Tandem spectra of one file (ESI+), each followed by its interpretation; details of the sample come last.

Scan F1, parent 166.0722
94.0412 6
95.0497 4
96.0560 5 <C4H6N3+ (C2H2N2O lost)>
107.0249 9 <C5H3N2O+ (CH5N3 lost)>
110.0351 12 <C4H4N3O+ (C2H4N2 lost)>
121.0508 5 <C5H5N4+ (CH3NO lost)>
124.0505 61 <C5H6N3O+ (CH2N2 lost)>
128.0453 5
135.0298 7 <C5H3N4O+ (CH5N lost)>
142.0604 4
149.0457 100 <C6H5N4O+ (NH3 lost)>
150.0471 6
153.0401 4
166.0722 46 <C6H8N5O+ precursor>
Interpretation: C6H8N5O+; most likely C6H7N5O as [M+H]+. No structure assigned. Likely class: Imidazopyrimidines. Confidence 0.98. It comes off at 22 s.
Possible structures for C6H7N5O [M+H]+ (probability): 7-MeG, Cn1cnc2nc(N)nc(O)c21: 0.34 | 1-Methylguanine, Cn1c(N)nc2nc[nH]c2c1=O: 0.05 | none of these: 0.61

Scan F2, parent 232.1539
84.0817 11 <C5H10N+>
85.0292 100 <C4H5O2+>
86.0333 3
126.0911 7 <C7H12NO+>
144.1010 11 <C7H14NO2+ (C4H8O2 lost)>
173.0795 7
232.1551 6 <C11H22NO4+ precursor>
Interpretation: CAR 4:0, C11H21NO4, [M+H]+; acylcarnitine by its class-specific fragments. It comes off at 30 s.

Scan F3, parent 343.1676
105.0342 7 <C7H5O+>
132.0443 39 <C8H6NO+>
139.0208 24 <C7H7OS+>
146.0599 17 <C9H8NO+>
147.0679 45 <C9H9NO+•>
152.0528 56 <C8H10NS+>
180.0475 100 <C9H10NOS+>
181.0503 10
182.0631 33 <C9H12NOS+>
206.0625 14
223.0907 8 <C11H15N2OS+>
269.0949 89 <C12H17N2O3S+ (C4H10O lost)>
270.0972 9
343.1700 8 <C16H27N2O4S+ precursor>
Interpretation: C16H27N2O4S+; most likely C16H26N2O4S as [M+H]+. No structure assigned. Likely class: Carboxylic acids and derivatives. Confidence 0.95. It comes off at 34 s.

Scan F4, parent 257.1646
84.0819 6
120.0807 100 <C8H10N+>
121.0292 45
121.0843 8
126.0918 5 <C7H12NO+>
133.0876 5
148.1120 39 <C10H14N+>
149.1154 9
158.0970 5 <C11H12N+ (C5H9NO lost)>
175.1216 6
176.1083 4
197.0679 5
198.9947 8
234.9501 12
Interpretation: C16H21N2O+; most likely C16H20N2O as [M+H]+. No structure assigned. Confidence 0.95. It comes off at 42 s.
Possible structures for C16H20N2O [M+H]+ (probability): 2-[2-(4-aminophenyl)ethylamino]-1-phenylethanol, Nc1ccc(CCNCC(O)c2ccccc2)cc1: 0.40 | none of these: 0.60

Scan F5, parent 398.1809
120.0831 12
141.0171 7
148.0759 100 <C9H10NO+>
149.0596 54 <C9H9O2+>
163.0382 14 <C9H7O3+>
166.0856 54 <C9H12NO2+>
177.0249 7
188.0700 16 <C11H10NO2+>
205.0948 16
255.0294 8
257.0448 13
313.1085 8
342.1199 28
398.1800 8 <C19H28NO8+ precursor>
Interpretation: Ion formula C19H28NO8+; adduct and structure open. Confidence 0.90. It comes off at 57 s.
Possible structures for C19H29NO9 [M+H-H2O]+ (probability): CC(C)(C)NCC(O)c1ccc(OC2OC(C(=O)O)C(O)C(O)C2O)c(CO)c1: 0.14 | CC(C)(C)NCC(O)c1ccc(O)c(COC2OC(C(=O)O)C(O)C(O)C2O)c1 (in silico): 0.03 | none of these: 0.83

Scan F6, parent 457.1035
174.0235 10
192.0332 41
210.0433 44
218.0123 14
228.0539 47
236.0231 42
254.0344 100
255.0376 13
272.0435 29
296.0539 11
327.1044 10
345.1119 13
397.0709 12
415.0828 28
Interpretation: Unassigned. It comes off at 82 s.

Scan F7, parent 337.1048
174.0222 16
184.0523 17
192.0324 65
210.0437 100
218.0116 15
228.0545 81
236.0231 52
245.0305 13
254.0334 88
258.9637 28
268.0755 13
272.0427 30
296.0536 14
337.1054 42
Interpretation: No confident match or formula. It comes off at 96 s.

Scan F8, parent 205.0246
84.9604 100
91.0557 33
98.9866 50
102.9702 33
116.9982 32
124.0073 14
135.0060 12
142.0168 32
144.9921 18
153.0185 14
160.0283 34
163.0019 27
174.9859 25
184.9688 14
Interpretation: No confident match or formula. It comes off at 109 s.

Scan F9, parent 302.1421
132.0570 11 <C9H8O+•>
149.0831 13 <C9H11NO+•>
228.0689 100 <C10H14NO3S+ (C4H10O lost)>
229.0715 11
230.0658 4
Interpretation: C14H24NO4S+; most likely C14H23NO4S as [M+H]+. No structure assigned. Confidence 1.00. It comes off at 125 s.
Possible structures for C14H23NO4S [M+H]+ (probability): Sulfonterol, CC(C)(C)NCC(O)c1ccc(O)c(CS(C)(=O)=O)c1: 0.20 | CC(NC(C)(C)C)C(O)c1ccc(O)c(S(C)(=O)=O)c1 (in silico): 0.09 | none of these: 0.71

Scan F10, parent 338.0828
132.0570 5 <C6H11ClN+>
148.0750 4
167.0257 7 <C9H8ClO+>
184.0522 100 <C9H11ClNO+>
185.0556 9
186.0493 27 <C12H10S+•>
264.0087 11 <C9H11ClNO4S+ (C4H10O lost)>
266.0058 3
Interpretation: C13H21ClNO5S+; most likely C13H20ClNO5S as [M+H]+. No structure assigned. Likely class: Organic sulfuric acids and derivatives. Confidence 0.97. It comes off at 143 s.

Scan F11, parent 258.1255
85.0292 5 <C4H5O2+>
131.0489 6 <C9H7O+>
132.0565 23 <C6H11ClN+>
139.0317 4 <C8H8Cl+>
148.0762 9
149.0835 8
167.0261 15
169.0262 7
184.0526 100 <C9H11ClNO+ (C4H10O lost)>
185.0564 10
186.0501 21
198.9965 7
234.9514 16
252.9570 6
Interpretation: C13H21ClNO2+; most likely C13H20ClNO2 as [M+H]+. No structure assigned. Confidence 0.97. It comes off at 145 s.
Possible structures for C13H20ClNO2 [M+H]+ (probability): CC(NC(C)(C)C)C(O)c1ccc(O)c(Cl)c1: 0.17 | none of these: 0.83

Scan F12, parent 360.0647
139.0750 6 <C8H11O2+>
148.0762 3
206.0342 100 <C9H10ClNNaO+>
207.0392 8
208.0315 25
239.0907 3
262.0974 74 <C13H18ClNNaO+ (H2O4S lost)>
263.1004 8
264.0954 18
Interpretation: C13H20ClNNaO5S+; most likely C13H20ClNO5S as [M+Na]+. No structure assigned. Likely class: Organic sulfuric acids and derivatives. This ion alone may not settle the call. Confidence 0.92. It comes off at 146 s.

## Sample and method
Source: Homo sapiens
Acquired on: impact
Method: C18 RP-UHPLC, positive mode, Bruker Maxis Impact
Material: Urine
Clinical group: non-type 1 diabetes
Data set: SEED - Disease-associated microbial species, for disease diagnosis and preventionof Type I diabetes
